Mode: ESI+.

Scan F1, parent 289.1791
289.1789[999] (C18H25O3+ precursor)
159.0802[363] (C11H11O+ loss of C7H14O2)
81.0700[189] (C6H9+)
271.1689[185] (C18H23O2+ loss of H2O)
109.1012[183] (C8H13+ loss of C10H12O3)
97.1010[175] (C7H13+ loss of C11H12O3)
119.0868[170] (C9H11+ loss of C9H14O3)
57.0340[169] (C3H5O+)
95.0855[161] (C7H11+ loss of C11H14O3)
83.0855[145] (C6H11+)
Annotation?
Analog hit: FA 18:3;O2 | [M+H-H2O]+ | delta -4.0313 | -H4. Ion formula C18H25O3+. The formula is firmer than the structure. Observed at 265 s.

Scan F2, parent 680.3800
227.1272[999] (C12H19O4+)
189.1122[734] (C9H17O4+)
125.0963[730]
97.1013[530] (C7H13+)
121.1013[350] (C9H13+)
475.2611[277]
415.2390[259]
107.0864[237] (C8H11+)
93.0708[206] (C7H9+)
245.1426[191]
What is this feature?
Ion formula C32H58NO14+; adduct and structure open. (p = 0.97). Observed at 265 s.

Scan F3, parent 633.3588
227.1310[999]
125.0960[869]
189.1123[495] (C9H17O4+)
213.1120[391] (C11H17O4+)
97.1013[362] (C7H13+)
133.1013[361] (C10H13+)
107.0865[342] (C8H11+)
81.0700[338] (C6H9+)
83.0855[308] (C6H11+)
245.1418[265]
Best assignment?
Ion formula C30H53N2O12+; adduct and structure open. This ion alone may not settle the call. (p = 0.96). Observed at 268 s.

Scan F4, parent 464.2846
245.1376[999] (C12H21O5+)
227.1274[925] (C12H19O4+)
125.0961[881]
259.1529[663] (C13H23O5+)
189.1120[595] (C9H17O4+)
97.1011[542] (C7H13+)
429.2483[457] (C22H37O8+ loss of H2O + NH3)
133.0649[411] (C9H9O+)
203.1276[386] (C10H19O4+)
123.0419[358]
Best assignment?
Likely formula C22H38O9 ([M+NH4]+, ion C22H42NO9+). (p = 0.96). Observed at 269 s.
Structure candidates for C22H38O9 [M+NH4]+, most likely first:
  COC(=O)CCCCCCCC(=O)OCC(O)COC(=O)CCCCCCCC(=O)O (in silico) 0.05
  COC(=O)CCCCCCCC(=O)OC(CO)COC(=O)CCCCCCCC(=O)O (in silico) 0.04
  COC(=O)CCCCCCCC(=O)OCC(CO)OC(=O)CCCCCCCC(=O)O (in silico) 0.04
  other 0.87

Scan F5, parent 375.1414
255.0986[999] (C14H16NaO3+ loss of C4H8O4)
125.0976[263]
173.1195[235]
109.1024[230] (C8H13+)
95.0854[206] (C7H11+)
341.1944[198]
189.1122[186] (C9H17O4+ loss of C9H7NaO3)
81.0700[185] (C6H9+)
315.1198[176] (C16H20NaO5+ loss of C2H4O2)
97.1013[175] (C7H13+)
Best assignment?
Likely formula C18H24O7 ([M+Na]+, ion C18H24NaO7+). (p = 0.93). Observed at 269 s.

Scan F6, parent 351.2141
351.2191[999] (C20H31O5+ precursor)
95.0854[369] (C7H11+)
81.0699[348] (C6H9+)
71.0857[325] (C5H11+)
99.0802[279] (C6H11O+)
93.0697[278] (C7H9+)
67.0545[269] (C5H7+)
277.2158[242] (C18H29O2+ loss of C2H2O3)
107.0854[218] (C8H11+)
119.0856[211] (C9H11+)
Annotation?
Formula only (level 4): C20H30O5, [M+H]+. Observed at 270 s.

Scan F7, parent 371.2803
95.0854[999] (C7H11+)
81.0700[877] (C6H9+)
109.1011[763] (C8H13+)
277.1836[700]
57.0703[665] (C4H9+)
279.2310[658] (C18H31O2+ loss of C3H8O3)
67.0546[606] (C5H7+)
121.1011[540] (C9H13+)
249.1842[525]
69.0701[505] (C5H9+)
What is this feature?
Level 3: related to MG 18:1, with +O -H2 (+13.9793 Da). Formula C21H38O5, [M+H]+. The formula is firmer than the structure. Observed at 274 s.

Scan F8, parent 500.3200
195.1015[999] (C11H15O3+)
183.1017[633] (C10H15O3+)
167.1067[602] (C10H15O2+)
295.1893[587] (C17H27O4+)
277.1794[447] (C17H25O3+)
125.0962[415]
149.0962[318] (C10H13O+)
151.1115[291] (C10H15O+)
153.0907[287] (C9H13O2+)
165.0912[266] (C10H13O2+)
Annotation?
Likely formula C26H42O8 ([M+NH4]+, ion C26H46NO8+). (p = 0.95). Observed at 285 s.

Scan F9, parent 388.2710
93.0698[999] (C7H9+)
59.0495[332] (C3H7O+)
183.1018[283] (C10H15O3+)
111.0806[268] (C7H11O+)
81.0707[189] (C6H9+)
91.0542[183] (C7H7+)
125.0964[183]
95.0855[181] (C7H11+)
109.1011[179] (C8H13+)
83.0863[175] (C6H11+)
What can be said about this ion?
Likely formula C20H34O6 ([M+NH4]+, ion C20H38NO6+). (p = 0.82). Observed at 286 s.

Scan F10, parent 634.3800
125.0959[999]
227.1273[972] (C12H19O4+)
249.1134[550] (C14H17O4+)
97.1012[525] (C7H13+)
189.1120[502] (C9H17O4+)
83.0863[416] (C6H11+)
107.0866[388] (C8H11+)
81.0698[381] (C6H9+)
93.0707[356] (C7H9+)
245.1415[354]
Identity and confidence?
Ion formula C31H56NO12+; adduct and structure open. (p = 0.93). Observed at 287 s.

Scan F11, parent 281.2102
281.2103[999] (C17H29O3+ precursor)
263.2001[662] (C17H27O2+ loss of H2O)
71.0857[423] (C5H11+)
151.1117[384] (C10H15O+ loss of C7H14O2)
99.0804[364] (C6H11O+ loss of C11H18O2)
95.0854[337] (C7H11+ loss of C10H18O3)
109.1012[270] (C8H13+ loss of C9H16O3)
81.0699[234] (C6H9+)
107.0854[219] (C8H11+ loss of C9H18O3)
67.0545[218] (C5H7+)
Identity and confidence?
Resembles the [M+H]+ spectrum of FA 18:3;O (m/z 295.2268); the precursor differs by -CH2. Likely C17H28O3, observed as [M+H]+. Reads as one CH2 fewer (demethylated form or lower homolog). Treat the relationship as a lead only. Observed at 290 s.

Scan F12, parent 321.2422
321.2464[999]
165.1274[605] (C11H17O+ loss of C9H16O2)
259.1688[491] (C17H23O2+ loss of C3H10O)
303.2308[409] (C20H31O2+ loss of H2O)
71.0858[373] (C5H11+)
261.2209[362] (C18H29O+ loss of C2H4O2)
95.0855[270] (C7H11+)
81.0699[248] (C6H9+)
99.0804[233] (C6H11O+)
107.0856[207] (C8H11+)
What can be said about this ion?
Ion formula C20H33O3+; adduct and structure open. (p = 1.00). Observed at 290 s.

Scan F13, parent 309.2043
291.1939[999] (C18H27O3+ loss of H2O)
71.0857[638] (C5H11+)
99.0804[589] (C6H11O+)
293.2101[551]
81.0699[531] (C6H9+)
95.0853[509] (C7H11+)
193.1222[472] (C12H17O2+ loss of C6H12O2)
67.0544[424] (C5H7+)
125.0961[420]
123.0805[413] (C8H11O+ loss of C10H18O3)
Which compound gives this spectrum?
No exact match. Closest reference: FA 18:3;O ([M+H]+ 295.2268), shifted by +13.9793 (+O -H2). That gives C18H28O4 ([M+H]+). The scaffold is a hypothesis. Observed at 294 s.

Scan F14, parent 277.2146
93.0698[999] (C7H9+ loss of C11H20O2)
135.1168[839] (C10H15+ loss of C8H14O2)
277.2153[667] (C18H29O2+ precursor)
121.1011[652] (C9H13+ loss of C9H16O2)
107.0854[636] (C8H11+ loss of C10H18O2)
213.9226[628]
79.0543[532] (C6H7+ loss of C12H22O2)
81.0699[492] (C6H9+ loss of C12H20O2)
95.0854[386] (C7H11+ loss of C11H18O2)
149.1324[327] (C11H17+ loss of C7H12O2)
Identity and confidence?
Ion formula C18H29O2+; adduct and structure open. (p = 1.00). Observed at 300 s.

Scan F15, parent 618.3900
227.1275[999] (C12H19O4+)
125.0961[685]
189.1149[442]
97.1011[376] (C7H13+)
413.2533[312] (C22H37O7+)
397.2214[252] (C21H33O7+)
107.0855[235] (C8H11+)
415.2326[228] (C21H35O8+)
83.0856[196] (C6H11+)
81.0699[194] (C6H9+)
What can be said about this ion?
Ion formula C31H56NO11+; adduct and structure open. (p = 0.98). Observed at 301 s.

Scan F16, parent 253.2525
57.0703[999] (C4H9+ loss of C13H24O)
81.0700[871] (C6H9+ loss of C11H24O)
71.0858[846] (C5H11+ loss of C12H22O)
69.0701[778] (C5H9+ loss of C12H24O)
95.0854[764] (C7H11+ loss of C10H22O)
83.0856[601] (C6H11+ loss of C11H22O)
109.1012[600] (C8H13+ loss of C9H20O)
97.1011[566] (C7H13+ loss of C10H20O)
123.1168[449] (C9H15+ loss of C8H18O)
67.0545[406] (C5H7+ loss of C12H26O)
What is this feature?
Level 3: related to FA 18:1, with -CH2O (-30.0106 Da). Formula C17H32O, [M+H]+. The link is tentative. Observed at 325 s.

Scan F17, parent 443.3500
443.3525[999] (C29H47O3+ precursor)
81.0700[112] (C6H9+)
95.0854[99] (C7H11+)
71.0858[95] (C5H11+)
69.0701[82] (C5H9+)
57.0703[81] (C4H9+)
83.0856[76] (C6H11+)
133.1012[76] (C10H13+)
109.1024[71] (C8H13+)
97.1012[69] (C7H13+)
What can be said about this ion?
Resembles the [M+H-H2O]+ spectrum of cholestan-6-oxo-3,5-diol (LMST01010126) (CC(C)CCCC(C)C1CCC2C3CC(=O)C4(O)CC(O)CCC4(C)C3CCC12C, m/z 401.3414); the precursor differs by +C2H2O. That gives C29H47O3+. Treat the relationship as a lead only. Observed at 334 s.

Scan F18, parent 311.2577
95.0855[999] (C7H11+)
81.0700[891] (C6H9+)
69.0702[846] (C5H9+)
279.2310[843] (C18H31O2+ loss of CH4O)
73.0286[839] (C3H5O2+)
57.0703[636] (C4H9+)
83.0856[622] (C6H11+)
109.1012[618] (C8H13+)
121.1013[614] (C9H13+ loss of C10H22O3)
135.1169[592] (C10H15+ loss of C9H20O3)
Annotation?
Ion formula C19H35O3+; adduct and structure open. (p = 1.00). Observed at 335 s.

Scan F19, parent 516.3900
183.1017[999] (C10H15O3+)
227.1276[447] (C12H19O4+)
165.0910[402] (C10H13O2+)
95.0855[376] (C7H11+)
81.0700[340] (C6H9+)
125.0961[334]
245.1377[302] (C12H21O5+)
189.1148[289]
95.0491[275] (C6H7O+)
311.2565[249] (C19H35O3+)
Which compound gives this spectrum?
Ion formula C28H54NO7+; adduct and structure open. (p = 0.97). Observed at 335 s.

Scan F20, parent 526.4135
99.0440[999] (C5H7O2+)
299.2573[977] (C18H35O3+)
211.1330[682] (C12H19O3+)
193.1225[548] (C12H17O2+)
175.1118[467] (C12H15O+)
81.0700[462] (C6H9+)
133.1014[451] (C10H13+)
95.0854[418] (C7H11+)
101.0598[375] (C5H9O2+)
85.0649[337] (C5H9O+)
Annotation?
Likely formula C30H52O6 ([M+NH4]+, ion C30H56NO6+). (p = 0.90). Observed at 337 s.

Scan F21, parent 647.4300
647.4352[999] (C32H64NaO11+ precursor)
95.0858[781] (C7H11+)
81.0701[762] (C6H9+)
125.0963[613]
109.1013[608] (C8H13+)
107.0856[584] (C8H11+)
93.0701[471] (C7H9+)
109.0661[454] (C7H9O+)
97.1020[435] (C7H13+)
57.0707[415] (C4H9+)
Best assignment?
Likely formula C32H64O11 ([M+Na]+, ion C32H64NaO11+). This ion alone may not settle the call. (p = 0.91). Observed at 337 s.

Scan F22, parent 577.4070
577.4072[999] (C32H58NaO7+ precursor)
321.1668[186] (C16H26NaO5+)
477.3649[40]
322.1749[37]
123.0431[35] (C7H7O2+)
89.0605[27]
95.0864[26] (C7H11+)
323.1866[24] (C18H27O5+)
235.1338[24] (C14H19O3+)
57.0707[16] (C4H9+)
What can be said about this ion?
Likely formula C32H58O7 ([M+Na]+, ion C32H58NaO7+). (p = 0.94). Observed at 351 s.

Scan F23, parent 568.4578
195.1018[999] (C11H15O3+)
167.1067[585] (C10H15O2+)
277.1791[295] (C17H25O3+)
151.1118[269] (C10H15O+)
149.0964[252] (C10H13O+)
295.1896[240] (C17H27O4+)
125.0963[237]
153.0910[227] (C9H13O2+)
183.1046[177]
133.1029[157]
Best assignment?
Likely formula C33H58O6 ([M+NH4]+, ion C33H62NO6+). (p = 0.98). Observed at 361 s.

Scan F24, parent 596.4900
195.1045[999]
167.1066[582] (C10H15O2+)
183.1016[539] (C10H15O3+)
277.1791[362] (C17H25O3+)
151.1118[353] (C10H15O+)
125.0961[324]
153.0931[277]
295.1910[256] (C17H27O4+)
149.0977[214]
133.1026[170]
What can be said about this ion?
Ion formula C35H66NO6+; adduct and structure open. (p = 0.98). Observed at 375 s.

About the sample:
Organism or sample type: Homo sapiens
Mass spectrometer: Q Exactive
Preparation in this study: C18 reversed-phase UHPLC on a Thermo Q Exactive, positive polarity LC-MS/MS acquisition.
Material: feces
Method: C18 RP-UHPLC, positive mode, Q Exactive
Project: ONR HumanStudy
Repository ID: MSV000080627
